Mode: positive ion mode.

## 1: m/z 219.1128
72.045  0.050 = C3H6NO+ / 91.054  0.024 / 95.049  0.022 / 120.081  1.000 = C8H10N+ / 128.058  0.034
146.096  0.123 = C10H12N+ / 174.092  0.058 = C11H12NO+ / 191.118  0.091 = C11H15N2O+ / 203.142  0.027 / 219.113  0.120 = precursor
Annotation: The ion is C12H15N2O2+. Likely class: Carboxylic acids and derivatives. RT 2.1 min.
Possible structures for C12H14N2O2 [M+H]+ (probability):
Cyclo(L-Phe-Ala), CC1NC(=O)C(Cc2ccccc2)NC1=O (0.46)
none of these (0.54)

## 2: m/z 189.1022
91.055  1.000 = C7H7+ / 120.081  0.100 = C8H10N+ / 144.081  0.073 = C10H10N+ / 161.107  0.045 = C10H13N2+ / 172.039  0.084
189.102  0.251 = precursor
Annotation: The ion is C11H13N2O+. May be an in-source fragment. RT 2.1 min.

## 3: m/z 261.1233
70.066  0.856 = C4H8N+ / 98.060  0.217 = C5H8NO+ / 107.050  0.249 = C7H7O+ / 120.081  0.347 / 121.065  0.147
136.076  1.000 = C8H10NO+ / 154.073  0.142 = C7H10N2O2+• / 155.082  0.210 = C7H11N2O2+ / 215.118  0.212 / 261.124  0.480 = precursor
Annotation: Level 3: C14H16N2O3 | [M+H]+ | cyclo(tyrosyl-prolyl) or isomer | O=C1C(Cc2ccc(O)cc2)N=C(O)C2CCCN12. Belongs to Organic acids and derivatives > Carboxylic acids and derivatives. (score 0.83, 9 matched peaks). RT 2.1 min.

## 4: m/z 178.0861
88.022  0.067 / 118.065  0.061 = C8H8N+ / 119.050  0.027 / 132.044  0.134 = C8H6NO+ / 132.081  0.279 = C9H10N+
142.065  0.026 / 160.076  1.000 = C10H10NO+ / 178.086  0.114 = precursor
Annotation: C10H12NO2+; most likely C10H11NO2 as [M+H]+. No structure assigned. RT 2.2 min.
Possible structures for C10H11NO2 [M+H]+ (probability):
3-(2-hydroxyethyl)-1,3-dihydroindol-2-one, O=C1Nc2ccccc2C1CCO (0.09)
3-hydroxy-1,3,4,5-tetrahydro-1-benzazepin-2-one, O=C1Nc2ccccc2CCC1O (0.08)
3a-Hydroxyfuroindoline, OC12CCOC1Nc1ccccc12 (0.04)
CC1c2ccccc2NC(=O)C1O (in silico) (0.03)
none of these (0.76)

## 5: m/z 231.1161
83.050  0.035 / 84.045  0.024 / 99.092  0.031 / 101.071  0.042 = C4H9N2O+ / 127.087  0.111 = C6H11N2O+
138.091  0.043 = C8H12NO+ / 155.118  0.198 = C8H15N2O+ / 183.113  1.000 = C9H15N2O2+
Annotation: The ion is C10H19N2O2S+. Likely class: Carboximidic acids and derivatives. RT 2.3 min.

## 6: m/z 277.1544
86.097  0.489 = C5H12N+ / 107.049  0.279 = C7H7O+ / 114.092  0.081 = C6H12NO+ / 119.049  0.043 = C8H7O+ / 136.076  1.000 = C8H10NO+
171.113  0.110 = C8H15N2O2+ / 204.138  0.354 = C13H18NO+ / 232.133  0.052 = C14H18NO2+ / 249.159  0.155 = C14H21N2O2+ / 277.155  0.135 = precursor
Annotation: Cyclo(Tyr-Leu), C15H20N2O3, [M+H]+, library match (level 2). SMILES c1cc(CC2NC(=O)C(CC(C)C)NC2=O)ccc1O Regioisomers cannot be ruled out by MS2. (Carboxylic acids and derivatives). RT 2.4 min.

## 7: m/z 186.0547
86.097  0.086 / 87.100  0.077 / 116.050  0.109 = C8H6N+ / 121.837  0.052 / 134.060  0.067
144.045  0.407 = C9H6NO+ / 148.190  0.052 / 153.033  0.058 / 186.055  1.000 = precursor
Annotation: The ion is C11H8NO2+. RT 2.4 min.

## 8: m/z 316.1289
70.066  0.080 = C4H8N+ / 125.071  0.507 = C6H9N2O+ / 132.886  0.042 / 146.060  0.075 = C9H8NO+ / 153.066  0.202 = C7H9N2O2+
174.054  0.096 = C10H8NO2+ / 195.076  1.000 = C9H11N2O3+ / 224.822  0.104 / 225.102  0.056 = C14H13N2O+ / 270.121  0.049
Annotation: C16H18N3O4+; most likely C16H17N3O4 as [M+H]+. No structure assigned. RT 2.4 min.
Possible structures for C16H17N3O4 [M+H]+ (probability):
Asperochramide D, O=C1NC(CC2(O)C(=O)Nc3ccccc32)C(=O)N2CCCC12 (0.08)
O=CNc1ccccc1C(=O)CC1NC(=O)C2CCCN2C1=O (in silico) (0.04)
none of these (0.88)

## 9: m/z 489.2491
70.066  0.606 = C4H8N+ / 120.081  0.176 = C8H10N+ / 136.075  0.058 = C8H10NO+ / 154.073  0.065 / 183.149  0.055 = C10H19N2O+
211.144  0.048 = C11H19N2O2+ / 217.134  0.124 = C13H17N2O+ / 221.068  0.056 = C9H9N4O3+ / 221.095  0.068 / 245.128  1.000 = C14H17N2O2+
Annotation: The ion is C28H33N4O4+. Likely class: Carboxylic acids and derivatives. RT 2.5 min.

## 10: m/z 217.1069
55.055  0.147 = C4H7+ / 83.050  0.280 = C5H7O+ / 89.060  0.138 = C4H9O2+ / 101.060  0.203 = C5H9O2+ / 111.044  0.728 = C6H7O2+
127.075  0.084 = C7H11O2+ / 129.055  0.173 = C6H9O3+ / 155.070  1.000 = C8H11O3+ / 173.081  0.667 = C8H13O4+ / 217.107  0.418 = precursor
Annotation: The ion is C10H17O5+. RT 2.5 min.

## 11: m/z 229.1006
70.066  0.141 = C4H8N+ / 86.097  0.140 = C5H12N+ / 88.022  0.092 = C3H6NS+ / 105.070  0.063 = C8H9+ / 125.071  0.129 = C6H9N2O+
181.097  1.000 = C9H13N2O2+ / 211.086  0.063 / 211.123  0.094 / 224.817  0.090 / 229.100  0.209 = precursor
Annotation: C10H17N2O2S+; most likely C10H16N2O2S as [M+H]+. No structure assigned. Likely class: Carboxylic acids and derivatives. RT 2.7 min.
Possible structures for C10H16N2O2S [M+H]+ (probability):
cyclo(methionylpropyl), CSCCC1NC(=O)C2CCCN2C1=O (0.45)
none of these (0.55)

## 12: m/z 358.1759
70.066  0.225 = C4H8N+ / 107.049  0.196 = C7H7O+ / 121.065  0.049 = C8H9O+ / 151.123  0.482 = C9H15N2+ / 162.055  0.083 = C9H8NO2+
167.118  0.046 = C9H15N2O+ / 243.113  0.053 = C14H15N2O2+ / 252.134  0.079 = C12H18N3O3+ / 312.170  1.000 = C18H22N3O2+ / 358.176  0.117 = precursor
Annotation: The ion is C19H24N3O4+. RT 2.7 min.

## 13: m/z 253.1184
69.071  0.176 = C5H9+ / 86.097  1.000 = C5H12N+ / 88.040  0.080 = C3H6NO2+ / 100.040  0.067 = C4H6NO2+ / 110.097  0.041 = C7H12N+
128.107  0.103 = C7H14NO+ / 155.117  0.034 / 156.102  0.735 = C8H14NO2+ / 183.113  0.094 = C9H15N2O2+ / 221.845  0.101
Annotation: The ion is C12H17N2O4+. Likely class: Carboxylic acids and derivatives. RT 2.7 min.

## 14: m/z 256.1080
150.066  0.851 = C7H8N3O+ / 178.061  1.000 = C8H8N3O2+ / 256.108  0.444 = precursor
Annotation: C14H14N3O2+; most likely C14H13N3O2 as [M+H]+. No structure assigned. RT 2.7 min.

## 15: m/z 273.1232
78.009  0.022 / 84.081  1.000 = C5H10N+ / 112.964  0.021 / 162.055  0.399 = C9H8NO2+ / 193.903  0.021
224.821  0.043 / 242.723  0.023 / 273.124  0.576 = precursor
Annotation: C15H17N2O3+; most likely C15H16N2O3 as [M+H]+. No structure assigned. RT 2.7 min.
Possible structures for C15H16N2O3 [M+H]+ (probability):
N-(2-oxochromen-6-yl)piperidine-2-carboxamide, O=C(Nc1ccc2oc(=O)ccc2c1)C1CCCCN1 (0.14)
1-amino-N-(2-oxochromen-6-yl)cyclopentane-1-carboxamide, NC1(C(=O)Nc2ccc3oc(=O)ccc3c2)CCCC1 (0.04)
none of these (0.82)

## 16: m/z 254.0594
68.050  0.067 = C4H6N+ / 92.050  0.245 = C6H6N+ / 93.058  0.174 = C6H7N+• / 99.056  0.189 = C4H7N2O+ / 108.045  0.528 = C6H6NO+
147.079  0.146 = C8H9N3+• / 156.011  1.000 = C6H6NO2S+ / 160.087  0.124 = C9H10N3+ / 188.082  0.120 = C10H10N3O+ / 254.059  0.221 = precursor
Annotation: C10H12N3O3S+; most likely C10H11N3O3S as [M+H]+. No structure assigned. Likely class: Benzene and substituted derivatives. RT 2.8 min.

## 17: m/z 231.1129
84.045  0.115 = C4H6NO+ / 91.055  0.362 = C7H7+ / 130.065  0.111 = C9H8N+ / 131.049  0.064 = C9H7O+ / 146.060  0.034 = C9H8NO+
147.091  0.044 = C9H11N2+ / 175.087  0.267 = C10H11N2O+ / 186.091  0.145 = C12H12NO+ / 203.118  0.242 = C12H15N2O+ / 231.113  1.000 = precursor
Annotation: The ion is C13H15N2O2+. RT 2.9 min.
Possible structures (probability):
3-benzyl-6-(2-hydroxyethyl)piperazine-2,5-dione, O=C1NC(Cc2ccccc2)C(=O)NC1CCO as [M+H-H2O]+ (0.12)
O=C1NC2CCC(=O)N2C1Cc1ccccc1 as [M+H]+ (0.06)
none of these (0.82)

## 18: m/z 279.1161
84.045  0.057 = C4H6NO+ / 91.055  0.141 = C7H7+ / 120.081  0.046 = C8H10N+ / 130.065  0.059 = C9H8N+ / 131.049  0.024
158.096  0.022 / 175.087  0.171 = C10H11N2O+ / 186.091  0.087 = C12H12NO+ / 203.118  0.170 = C12H15N2O+ / 231.113  1.000 = C13H15N2O2+
Annotation: C14H19N2O2S+; most likely C14H18N2O2S as [M+H]+. No structure assigned. Likely class: Carboxylic acids and derivatives. RT 2.9 min.
Possible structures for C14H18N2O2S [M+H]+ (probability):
3-benzyl-6-(2-methylsulfanylethyl)piperazine-2,5-dione, CSCCC1NC(=O)C(Cc2ccccc2)NC1=O (in silico) (0.21)
none of these (0.79)

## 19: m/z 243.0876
172.087  0.264 = C10H10N3+ / 174.102  0.009 / 190.097  0.014 / 198.066  0.047 = C11H8N3O+ / 200.082  0.053 = C11H10N3O+
216.077  0.255 = C11H10N3O2+ / 218.093  0.013 / 243.087  1.000 = precursor
Annotation: Level 2: lumichrome | C12H10N4O2 | [M+H]+ | Cc1cc2nc3nc(O)nc(O)c3nc2cc1C. Class: Organoheterocyclic compounds / Pteridines and derivatives. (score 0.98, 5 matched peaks). RT 2.9 min.

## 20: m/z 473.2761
70.066  1.000 = C4H8N+ / 120.081  0.064 = C8H10N+ / 183.150  0.038 / 217.134  0.165 = C13H17N2O+ / 229.154  0.540 = C11H21N2O3+
245.127  0.038 / 309.290  0.023
Annotation: The ion is C25H37N4O5+. Likely class: Polypeptides. RT 2.9 min.

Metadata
Organism: Escherichia coli
MS platform: Q Exactive HF
Preparation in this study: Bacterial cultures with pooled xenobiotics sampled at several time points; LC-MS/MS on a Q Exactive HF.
Sample metadata: method: Q Exactive HF; time: time point 6
Study: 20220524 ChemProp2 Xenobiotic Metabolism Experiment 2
